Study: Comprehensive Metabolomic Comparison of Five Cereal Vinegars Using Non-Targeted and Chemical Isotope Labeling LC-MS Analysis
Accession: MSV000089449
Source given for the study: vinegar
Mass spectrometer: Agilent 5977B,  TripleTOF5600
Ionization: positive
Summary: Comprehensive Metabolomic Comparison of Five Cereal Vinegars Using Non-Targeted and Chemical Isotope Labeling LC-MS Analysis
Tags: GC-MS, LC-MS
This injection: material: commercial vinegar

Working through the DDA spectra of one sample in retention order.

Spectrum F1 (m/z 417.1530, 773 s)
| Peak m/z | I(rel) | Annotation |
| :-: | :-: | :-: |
| 95.0505 | 16 |  |
| 107.0495 | 22 | C7H7O+ |
| 123.0446 | 20 | C7H7O2+ |
| 140.0475 | 19 | C7H8O3+• |
| 145.0647 | 24 | C10H9O+ |
| 155.0679 | 41 |  |
| 167.0704 | 94 | C9H11O3+ |
| 173.0570 | 35 |  |
| 181.0489 | 67 | C9H9O4+ |
| 183.0651 | 75 | C9H11O4+ |
| 195.0658 | 29 | C10H11O4+ |
| 205.0847 | 20 | C12H13O3+ |
| 217.0820 | 16 |  |
| 221.0561 | 16 |  |
| 233.0818 | 35 | C13H13O4+ (loss of C9H12O4) |
| 262.0761 | 13 |  |
| 263.0664 | 15 |  |
| 271.0928 | 13 |  |
| 323.0855 | 18 |  |
| 335.0930 | 24 | C20H15O5+ (loss of C2H10O3) |
| 337.1025 | 23 |  |
| 339.1293 | 17 |  |
| 351.0979 | 17 |  |
| 367.1154 | 47 | C21H19O6+ (loss of CH6O2) |
| 369.1302 | 44 |  |
| 387.1439 | 77 | C21H23O7+ (loss of CH2O) |
| 399.1450 | 76 | C22H23O7+ (loss of H2O) |
| 417.1578 | 100 | precursor |
Call: Composition C22H25O8+; not identified further. (p = 0.99)

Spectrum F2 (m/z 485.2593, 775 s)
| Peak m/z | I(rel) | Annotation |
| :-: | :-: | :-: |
| 69.0708 | 7 | C5H9+ |
| 84.0465 | 18 |  |
| 86.0976 | 100 | C5H12N+ |
| 102.0560 | 5 | C4H8NO2+ |
| 129.0655 | 5 | C5H9N2O2+ |
| 130.0515 | 2 |  |
| 132.1009 | 8 |  |
| 167.0803 | 13 |  |
| 195.0775 | 15 | C9H11N2O3+ |
| 197.1275 | 3 |  |
| 213.0889 | 11 | C12H11N3O+• |
| 213.1095 | 3 |  |
| 214.1165 | 5 |  |
| 223.0682 | 2 |  |
| 240.0984 | 3 |  |
| 241.0796 | 26 |  |
| 243.1273 | 2 |  |
| 245.1871 | 39 | C12H25N2O3+ |
| 271.1261 | 2 |  |
| 308.1597 | 7 | C15H22N3O4+ (loss of C7H15NO4) |
| 326.1688 | 59 |  |
| 354.1677 | 62 |  |
| 370.1446 | 5 |  |
| 439.2393 | 3 |  |
| 439.2564 | 9 | C21H35N4O6+ (loss of CH2O2) |
| 467.2217 | 2 |  |
| 467.2491 | 6 | C22H35N4O7+ (loss of H2O) |
| 485.2640 | 23 | precursor |
Call: Composition C22H37N4O8+; not identified further. Class: Polypeptides. (p = 0.96)

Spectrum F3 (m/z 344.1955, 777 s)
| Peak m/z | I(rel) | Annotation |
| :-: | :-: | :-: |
| 85.0408 | 6 | C3H5N2O+ |
| 86.0973 | 28 | C5H12N+ |
| 98.9784 | 5 |  |
| 113.1050 | 5 |  |
| 115.0510 | 6 | C4H7N2O2+ |
| 128.1074 | 10 | C7H14NO+ |
| 141.1005 | 8 |  |
| 143.0712 | 31 | C7H11O3+ |
| 144.0796 | 10 |  |
| 156.0768 | 6 | C6H10N3O2+ (loss of C13H16O) |
| 158.0964 | 100 | C11H12N+ (loss of C8H14N2O3) |
| 159.0880 | 6 |  |
| 167.0701 | 20 | C9H11O3+ (loss of C10H15N3) |
| 168.0804 | 26 | C12H10N+ (loss of C7H16N2O3) |
| 169.0783 | 6 |  |
| 170.0947 | 9 |  |
| 184.0682 | 4 |  |
| 185.0671 | 6 |  |
| 185.1093 | 12 |  |
| 189.1199 | 11 |  |
| 196.0747 | 12 | C13H10NO+ (loss of C6H16N2O2) |
| 200.1002 | 4 |  |
| 208.1041 | 4 |  |
| 269.1764 | 6 |  |
| 280.1641 | 6 | C14H22N3O3+ (loss of C5H4) |
| 284.1002 | 6 |  |
| 327.0830 | 8 |  |
| 327.1590 | 14 |  |
Call: Likely formula C19H25N3O3 ([M+H]+, ion C19H26N3O3+). (p = 0.92).
Chance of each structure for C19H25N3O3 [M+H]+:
0.08 CC(C)CC(NC(=O)C1Cc2c([nH]c3ccccc23)C(C)N1)C(=O)O (in silico)
0.05 CCC(C)C(NC(=O)C1Cc2c([nH]c3ccccc23)C(C)N1)C(=O)O (in silico)
0.87 none of these

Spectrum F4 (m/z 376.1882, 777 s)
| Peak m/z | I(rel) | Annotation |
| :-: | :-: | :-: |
| 70.0672 | 70 |  |
| 86.0970 | 12 | C5H12N+ |
| 120.0809 | 6 | C8H10N+ |
| 166.0849 | 9 |  |
| 169.1270 | 2 |  |
| 183.1488 | 36 | C10H19N2O+ (loss of C9H7NO4) |
| 211.1428 | 20 | C11H19N2O2+ (loss of C8H7NO3) |
| 245.0931 | 2 |  |
| 263.1396 | 100 | C14H19N2O3+ (loss of C5H7NO2) |
| 279.1679 | 7 |  |
Call: Likely formula C19H25N3O5 ([M+H]+, ion C19H26N3O5+). Class: Polypeptides. (p = 0.96).
Chance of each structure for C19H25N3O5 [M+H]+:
0.16 CC(=O)NC(C)C(=O)N1CCCC1C(=O)NC(Cc1ccccc1)C(=O)O (in silico)
0.84 none of these

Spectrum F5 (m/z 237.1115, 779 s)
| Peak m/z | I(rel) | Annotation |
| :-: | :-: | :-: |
| 55.9376 | 3 |  |
| 56.9715 | 3 |  |
| 66.0473 | 5 |  |
| 77.0422 | 11 |  |
| 91.0544 | 12 | C7H7+ (loss of C6H10O4) |
| 94.0421 | 18 | C6H6O+• |
| 98.9784 | 6 |  |
| 101.0247 | 10 |  |
| 103.0590 | 16 |  |
| 105.0673 | 4 |  |
| 107.0490 | 6 | C7H7O+ (loss of C6H10O3) |
| 122.0347 | 24 |  |
| 131.0618 | 2 |  |
| 137.0587 | 100 | C8H9O2+ (loss of C5H8O2) |
| 147.0498 | 2 |  |
| 191.0908 | 11 |  |
| 219.1626 | 9 |  |
| 222.0826 | 3 |  |
Call: Composition C13H17O4+; not identified further. This ion alone may not settle the call. (p = 0.95)

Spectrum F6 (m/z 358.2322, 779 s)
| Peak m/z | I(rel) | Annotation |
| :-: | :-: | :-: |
| 56.0530 | 3 |  |
| 58.0723 | 2 |  |
| 70.0672 | 42 |  |
| 74.0644 | 4 |  |
| 84.0454 | 6 | C4H6NO+ |
| 86.0627 | 3 |  |
| 86.0973 | 18 | C5H12N+ |
| 97.0795 | 3 |  |
| 101.0679 | 7 |  |
| 132.1057 | 2 |  |
| 142.1237 | 5 | C8H16NO+ |
| 142.1584 | 4 | C9H20N+ |
| 143.1226 | 5 |  |
| 144.1010 | 100 | C7H14NO2+ |
| 152.0583 | 3 |  |
| 181.0980 | 3 |  |
| 187.1434 | 52 | C9H19N2O2+ (loss of C8H13NO3) |
| 198.1228 | 3 |  |
| 199.1257 | 9 |  |
| 199.1806 | 5 | C11H23N2O+ (loss of C6H9NO4) |
| 215.1458 | 3 |  |
| 256.0953 | 3 |  |
| 294.0989 | 2 |  |
| 314.1282 | 3 |  |
| 341.0891 | 4 |  |
| 341.1041 | 3 |  |
Call: Likely formula C17H31N3O5 ([M+H]+, ion C17H32N3O5+). Class: Carboxylic acids and derivatives. (p = 0.96)

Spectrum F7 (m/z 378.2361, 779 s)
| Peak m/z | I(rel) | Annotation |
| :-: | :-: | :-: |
| 55.0567 | 3 |  |
| 70.0668 | 3 |  |
| 72.0816 | 20 | C4H10N+ |
| 77.0420 | 3 |  |
| 86.0964 | 3 |  |
| 103.0539 | 6 | C8H7+ |
| 120.0802 | 100 | C8H10N+ |
| 212.1424 | 2 |  |
| 219.1103 | 7 |  |
| 219.1491 | 42 | C13H19N2O+ (loss of C7H13NO3) |
| 228.0940 | 2 |  |
| 233.1574 | 3 |  |
| 235.1073 | 2 |  |
| 238.0894 | 3 |  |
| 247.1001 | 10 |  |
| 247.1473 | 14 | C19H19+ (loss of CH13N3O4) |
| 265.1085 | 21 |  |
| 265.1335 | 6 | C17H17N2O+ (loss of C3H15NO3) |
| 279.1526 | 5 |  |
| 279.1713 | 20 | C15H23N2O3+ (loss of C5H9NO) |
| 281.1449 | 5 |  |
| 318.1367 | 2 |  |
Call: Likely formula C20H31N3O4 ([M+H]+, ion C20H32N3O4+). (p = 0.95)

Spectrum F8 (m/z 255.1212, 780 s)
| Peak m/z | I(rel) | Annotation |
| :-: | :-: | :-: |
| 65.0419 | 3 |  |
| 66.0494 | 2 |  |
| 77.0435 | 3 |  |
| 79.0580 | 3 |  |
| 91.0560 | 4 |  |
| 94.0429 | 12 |  |
| 109.0661 | 2 |  |
| 122.0361 | 19 | C7H6O2+• |
| 136.0513 | 3 |  |
| 137.0595 | 100 | C8H9O2+ (loss of C5H10O3) |
| 151.0782 | 2 |  |
| 164.0462 | 9 |  |
| 179.0702 | 26 | C10H11O3+ (loss of C3H8O2) |
| 238.1809 | 2 |  |
Call: Likely formula C13H18O5 ([M+H]+, ion C13H19O5+). Class: Phenols. (p = 0.97).
Chance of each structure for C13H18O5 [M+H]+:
0.10 COc1cc(CCC(=O)OCCCO)ccc1O (in silico)
0.03 COCCOC(=O)CCc1ccc(O)c(OC)c1 (in silico)
0.87 none of these

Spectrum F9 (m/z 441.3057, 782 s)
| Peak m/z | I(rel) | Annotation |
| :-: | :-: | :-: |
| 69.0743 | 5 |  |
| 70.0666 | 32 |  |
| 72.0834 | 8 |  |
| 86.0983 | 60 |  |
| 112.0745 | 11 |  |
| 116.0716 | 24 | C5H10NO2+ |
| 140.0692 | 10 | C5H8N4O+• |
| 156.0736 | 5 |  |
| 183.1493 | 52 | C10H19N2O+ |
| 185.1158 | 4 |  |
| 185.1624 | 71 |  |
| 211.1430 | 51 | C11H19N2O2+ |
| 213.1596 | 100 | C11H21N2O2+ |
| 225.1580 | 10 |  |
| 229.1548 | 50 | C11H21N2O3+ |
| 231.1654 | 11 |  |
| 253.1503 | 4 |  |
| 281.2138 | 4 |  |
| 310.2220 | 5 |  |
| 317.1116 | 3 |  |
| 324.2244 | 8 |  |
| 324.2420 | 6 | C21H30N3+ (loss of CH11NO5) |
| 326.2401 | 35 |  |
| 328.2092 | 14 | C15H28N4O4+• |
| 328.2254 | 26 |  |
| 342.2351 | 5 |  |
| 423.2949 | 4 |  |
| 441.3065 | 74 | precursor |
Call: Likely formula C22H40N4O5 ([M+H]+, ion C22H41N4O5+). (p = 0.91)

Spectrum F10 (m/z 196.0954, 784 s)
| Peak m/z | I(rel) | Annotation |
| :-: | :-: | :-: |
| 51.9436 | 8 |  |
| 53.0417 | 15 |  |
| 55.0574 | 6 |  |
| 67.9360 | 13 |  |
| 68.0533 | 13 |  |
| 77.0414 | 19 |  |
| 78.0326 | 12 |  |
| 79.0569 | 20 |  |
| 80.0485 | 68 | C5H6N+ (loss of C5H8O3) |
| 82.0639 | 5 |  |
| 92.0563 | 3 |  |
| 94.0623 | 10 |  |
| 94.0683 | 18 |  |
| 105.0707 | 12 | C8H9+ (loss of C2H5NO3) |
| 106.0642 | 52 | C7H8N+ (loss of C3H6O3) |
| 117.0573 | 20 | C8H7N+• |
| 118.0635 | 9 |  |
| 120.0821 | 17 |  |
| 122.0975 | 37 | C8H12N+ (loss of C2H2O3) |
| 132.0770 | 29 |  |
| 138.0978 | 3 |  |
| 150.0905 | 100 | C9H12NO+ (loss of CH2O2) |
Call: Composition C10H14NO3+; not identified further. (p = 0.97)

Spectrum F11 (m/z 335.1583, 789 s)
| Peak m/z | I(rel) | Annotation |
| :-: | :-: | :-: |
| 69.0711 | 9 | C5H9+ |
| 70.0659 | 5 | C4H8N+ |
| 76.0399 | 6 | C2H6NO2+ |
| 77.0417 | 5 |  |
| 86.0957 | 8 | C5H12N+ |
| 91.0566 | 14 |  |
| 98.0954 | 16 | C6H12N+ |
| 99.0562 | 16 | C4H7N2O+ |
| 107.0482 | 24 | C7H7O+ |
| 120.0791 | 9 |  |
| 121.0634 | 5 |  |
| 136.0759 | 45 | C8H10NO+ (loss of C9H13NO4) |
| 144.1023 | 100 | C7H14NO2+ (loss of C10H9NO3) |
| 146.0578 | 7 |  |
| 148.0757 | 28 | C9H10NO+ (loss of C8H13NO4) |
| 177.1011 | 7 | C10H13N2O+ (loss of C7H10O4) |
| 194.0772 | 10 |  |
| 204.1371 | 12 | C13H18NO+ (loss of C4H5NO4) |
| 205.0969 | 18 | C11H13N2O2+ (loss of C6H10O3) |
| 211.1069 | 5 | C10H15N2O3+ (loss of C7H8O2) |
| 233.0860 | 15 |  |
| 233.0998 | 7 |  |
| 261.1621 | 8 |  |
| 289.1559 | 18 | C16H21N2O3+ (loss of CH2O2) |
| 307.1646 | 17 | C16H23N2O4+ (loss of CO) |
| 317.1416 | 6 |  |
| 317.1859 | 9 |  |
| 335.1591 | 33 | precursor |
Call: Likely formula C17H22N2O5 ([M+H]+, ion C17H23N2O5+). Class: Carboxylic acids and derivatives. (p = 0.92)

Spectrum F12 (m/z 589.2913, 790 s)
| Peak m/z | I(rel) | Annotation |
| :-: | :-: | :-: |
| 70.0658 | 1 | C4H8N+ |
| 86.1013 | 3 |  |
| 136.0763 | 2 | C8H10NO+ |
| 213.0755 | 2 |  |
| 219.1081 | 3 |  |
| 227.0590 | 3 |  |
| 235.0657 | 2 | C4H12N4NaO6+ |
| 246.1217 | 2 | C11H17N3NaO2+ |
| 250.1164 | 2 |  |
| 332.1917 | 6 |  |
| 355.1334 | 2 | C11H20N6NaO6+ |
| 377.2093 | 3 |  |
| 401.1556 | 3 |  |
| 401.1770 | 6 |  |
| 401.1943 | 2 |  |
| 403.2263 | 13 |  |
| 415.1696 | 2 | C17H24N6NaO5+ (loss of C9H18O3) |
| 430.2302 | 2 |  |
| 446.2406 | 5 |  |
| 474.2341 | 4 |  |
| 475.2062 | 12 |  |
| 492.2050 | 2 | C20H31N5NaO8+ (loss of C6H11N) |
| 492.2412 | 20 | C21H35N5NaO7+ (loss of C5H7NO) |
| 545.1914 | 2 |  |
| 545.2810 | 4 | C25H40N5NaO7+• |
| 561.2728 | 3 |  |
| 571.2021 | 4 |  |
| 589.2971 | 100 | precursor |
Call: Likely formula C26H42N6O8 ([M+Na]+, ion C26H42N6NaO8+). Class: Polypeptides. This ion alone may not settle the call. (p = 0.91)

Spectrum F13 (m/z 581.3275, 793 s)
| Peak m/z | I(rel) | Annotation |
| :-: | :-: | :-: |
| 84.0449 | 4 | C4H6NO+ |
| 86.0976 | 27 | C5H12N+ |
| 116.0715 | 4 |  |
| 129.0659 | 9 | C5H9N2O2+ |
| 195.0752 | 4 |  |
| 199.1821 | 6 |  |
| 212.1017 | 10 |  |
| 229.1586 | 3 |  |
| 240.0976 | 50 | C10H14N3O4+ |
| 325.1869 | 46 |  |
| 353.1815 | 100 | C16H25N4O5+ |
| 438.2704 | 37 | C21H36N5O5+ (loss of C6H9NO3) |
| 466.2653 | 64 | C22H36N5O6+ (loss of C5H9NO2) |
| 581.3268 | 16 | precursor |
Call: Likely formula C27H44N6O8 ([M+H]+, ion C27H45N6O8+). Class: Polypeptides. (p = 0.99)

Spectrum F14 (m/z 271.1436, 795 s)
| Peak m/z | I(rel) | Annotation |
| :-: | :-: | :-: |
| 115.0568 | 4 |  |
| 140.0475 | 3 |  |
| 142.0652 | 3 |  |
| 146.0582 | 3 |  |
| 154.0644 | 16 | C11H8N+ (loss of C5H11NO2) |
| 155.0740 | 8 |  |
| 156.0765 | 3 |  |
| 168.0702 | 3 |  |
| 169.0752 | 8 | C11H9N2+ (loss of C5H10O2) |
| 181.0770 | 18 | C12H9N2+ (loss of C4H10O2) |
| 182.0829 | 100 | C12H10N2+• |
| 183.0909 | 18 | C12H11N2+ (loss of C4H8O2) |
| 188.0659 | 4 |  |
| 225.1377 | 68 | C15H17N2+ (loss of CH2O2) |
| 271.1424 | 51 | precursor |
Call: Likely formula C16H18N2O2 ([M+H]+, ion C16H19N2O2+). (p = 0.95)

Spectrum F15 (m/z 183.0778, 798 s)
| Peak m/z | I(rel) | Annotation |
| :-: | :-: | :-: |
| 51.0233 | 8 | C4H3+ (loss of C2H13O4P) |
| 53.0393 | 2 |  |
| 55.9354 | 42 |  |
| 56.9446 | 72 |  |
| 62.9653 | 21 |  |
| 67.9354 | 9 |  |
| 72.9413 | 5 |  |
| 77.0380 | 27 | C6H5+ (loss of H11O4P) |
| 80.9741 | 58 | H2O3P+ (loss of C6H14O) |
| 97.9637 | 21 |  |
| 97.9696 | 6 |  |
| 98.9837 | 100 | H4O4P+ (loss of C6H12) |
| 105.0298 | 6 |  |
| 113.9586 | 9 |  |
| 135.0879 | 3 |  |
Call: Likely formula C6H15O4P ([M+H]+, ion C6H16O4P+). Class: Organic phosphoric acids and derivatives. (p = 0.99).
Chance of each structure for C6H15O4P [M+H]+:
0.30 Triethyl phosphate, CCOP(=O)(OCC)OCC
0.18 Diisopropylphosphate, CC(C)OP(=O)(O)OC(C)C
0.52 none of these

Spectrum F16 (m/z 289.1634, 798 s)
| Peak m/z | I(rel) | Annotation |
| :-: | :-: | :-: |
| 79.0561 | 30 |  |
| 81.0335 | 21 | C5H5O+ |
| 91.0548 | 29 | C7H7+ (loss of C7H18O6) |
| 93.0719 | 42 |  |
| 95.0858 | 24 | C7H11+ (loss of C7H14O6) |
| 105.0717 | 36 |  |
| 107.0864 | 50 | C8H11+ (loss of C6H14O6) |
| 119.0880 | 21 |  |
| 121.0669 | 65 |  |
| 123.0863 | 20 |  |
| 125.0569 | 20 |  |
| 131.0752 | 21 |  |
| 133.1014 | 40 | C10H13+ (loss of C4H12O6) |
| 135.0796 | 35 | C9H11O+ (loss of C5H14O5) |
| 139.0752 | 35 | C8H11O2+ (loss of C6H14O4) |
| 144.0788 | 22 |  |
| 147.1161 | 70 | C11H15+ (loss of C3H10O6) |
| 155.0770 | 23 |  |
| 165.1265 | 42 | C11H17O+ (loss of C3H8O5) |
| 169.1215 | 38 | C10H17O2+ (loss of C4H8O4) |
| 171.1181 | 40 | C13H15+ (loss of CH10O6) |
| 175.1138 | 31 |  |
| 189.1312 | 42 |  |
| 193.1221 | 65 | C12H17O2+ (loss of C2H8O4) |
| 199.1116 | 63 | C14H15O+ (loss of H10O5) |
| 211.1309 | 31 |  |
| 217.1219 | 100 | C14H17O2+ (loss of H8O4) |
| 235.1426 | 33 |  |
Call: Likely formula C14H24O6 ([M+H]+, ion C14H25O6+). (p = 0.91).
Chance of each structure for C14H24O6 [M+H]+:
0.29 3,10-dihydroxy-4,9-dimethyldodec-6-enedioic acid, CC(CC=CCC(C)C(O)CC(=O)O)C(O)CC(=O)O
0.71 none of these

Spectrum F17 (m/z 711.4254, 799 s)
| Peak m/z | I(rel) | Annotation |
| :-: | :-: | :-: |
| 86.0975 | 17 | C5H12N+ |
| 129.0659 | 4 | C5H9N2O2+ |
| 132.1022 | 68 | C6H14NO2+ |
| 197.1281 | 42 | C10H17N2O2+ |
| 225.1223 | 10 |  |
| 245.1881 | 3 |  |
| 310.2094 | 4 |  |
| 338.2065 | 14 | C17H28N3O4+ |
| 356.2191 | 100 | C17H30N3O5+ |
| 487.3047 | 2 |  |
| 711.4208 | 4 | precursor |
Call: Composition C34H59N6O10+; not identified further. (p = 0.96)

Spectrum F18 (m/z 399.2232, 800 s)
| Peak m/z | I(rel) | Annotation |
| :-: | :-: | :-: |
| 69.0718 | 7 |  |
| 83.0624 | 6 |  |
| 84.0443 | 100 | C4H6NO+ |
| 86.0968 | 75 | C5H12N+ |
| 101.0717 | 7 | C4H9N2O+ |
| 116.0735 | 7 |  |
| 129.0661 | 83 | C5H9N2O2+ |
| 160.1318 | 68 |  |
| 167.0757 | 12 |  |
| 167.0894 | 7 |  |
| 169.1327 | 14 | C9H17N2O+ |
| 195.0712 | 10 | C4H11N4O5+ |
| 195.0844 | 17 |  |
| 197.1297 | 78 | C10H17N2O2+ |
| 212.1031 | 29 | C9H14N3O3+ (loss of C9H17NO3) |
| 223.0721 | 24 | C10H11N2O4+ (loss of C8H20N2O2) |
| 225.1212 | 10 |  |
| 237.1071 | 8 | C8H17N2O6+ (loss of C10H14N2) |
| 240.0963 | 31 | C10H14N3O4+ (loss of C8H17NO2) |
| 240.1200 | 13 | C7H18N3O6+ (loss of C11H13N) |
| 253.0805 | 13 | C11H13N2O5+ (loss of C7H18N2O) |
| 270.1788 | 16 |  |
| 271.1729 | 13 |  |
| 281.0823 | 12 |  |
| 308.1568 | 39 |  |
| 363.1980 | 5 |  |
| 381.1724 | 13 |  |
| 382.2013 | 7 |  |
Call: Likely formula C18H30N4O6 ([M+H]+, ion C18H31N4O6+). Class: Carboxylic acids and derivatives. (p = 0.91)

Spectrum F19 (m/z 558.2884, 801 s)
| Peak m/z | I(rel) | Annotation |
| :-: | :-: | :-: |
| 231.0732 | 1 |  |
| 249.0852 | 3 | C10H14N2NaO4+ |
| 251.1339 | 1 |  |
| 302.1484 | 4 |  |
| 329.1585 | 5 |  |
| 330.1390 | 2 |  |
| 347.1721 | 1 |  |
| 348.1491 | 12 |  |
| 350.2035 | 1 |  |
| 360.1924 | 1 |  |
| 415.2146 | 2 |  |
| 415.2344 | 6 |  |
| 443.2381 | 3 |  |
| 459.7676 | 1 |  |
| 461.2347 | 21 | C21H34N4NaO6+ (loss of C5H7NO) |
| 530.2914 | 1 |  |
| 556.5016 | 1 |  |
| 558.2892 | 100 | precursor |
Call: Likely formula C26H41N5O7 ([M+Na]+, ion C26H41N5NaO7+). Class: Polypeptides. (p = 0.98).
Chance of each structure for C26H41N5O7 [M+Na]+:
0.07 CCC(C)C(NC(=O)C(NC(=O)C1CCCN1C(=O)C1CCC(=O)N1)C(C)C)C(=O)N1CCCC1C(=O)O (in silico)
0.04 CC(C)CC(NC(=O)C(NC(=O)C1CCCN1C(=O)C1CCC(=O)N1)C(C)C)C(=O)N1CCCC1C(=O)O (in silico)
0.89 none of these

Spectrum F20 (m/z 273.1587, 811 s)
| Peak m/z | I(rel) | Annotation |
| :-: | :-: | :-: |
| 128.0616 | 11 | C10H8+• |
| 129.0704 | 13 | C10H9+ (loss of C6H12N2O2) |
| 130.0639 | 24 |  |
| 143.0738 | 18 | C10H9N+• |
| 144.0806 | 58 | C10H10N+ (loss of C6H11NO2) |
| 154.0649 | 23 | C11H8N+ (loss of C5H13NO2) |
| 155.0732 | 11 | C11H9N+• |
| 156.0802 | 23 | C11H10N+ (loss of C5H11NO2) |
| 157.0889 | 6 |  |
| 158.0941 | 8 |  |
| 166.0623 | 7 |  |
| 167.0723 | 41 | C12H9N+• |
| 168.0800 | 100 | C12H10N+ (loss of C4H11NO2) |
| 170.0937 | 7 |  |
| 180.0801 | 18 | C13H10N+ (loss of C3H11NO2) |
| 181.0891 | 33 | C13H11N+• |
| 182.0937 | 11 |  |
| 194.0979 | 6 | C14H12N+ (loss of C2H9NO2) |
| 195.0989 | 8 |  |
| 196.0726 | 8 |  |
| 196.1105 | 48 |  |
| 200.0694 | 7 | C12H10NO2+ (loss of C4H11N) |
| 200.1419 | 20 |  |
| 210.1275 | 15 | C15H16N+ (loss of CH5NO2) |
| 213.0714 | 7 |  |
| 214.0822 | 11 |  |
| 256.1328 | 50 | C16H18NO2+ (loss of NH3) |
| 273.1609 | 8 | precursor |
Call: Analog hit: Spiro[cyclohexane-1,1'-[1H]pyrido[3,4-b]indole], 2',3',4',9'-tetrahydro- | c1ccc2c3c([nH]c2c1)C1(CCCCC1)NCC3 | [M+H]+ | delta +31.9898 | +O2. 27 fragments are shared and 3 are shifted. That gives C16H20N2O2 ([M+H]+). The scaffold is a hypothesis.
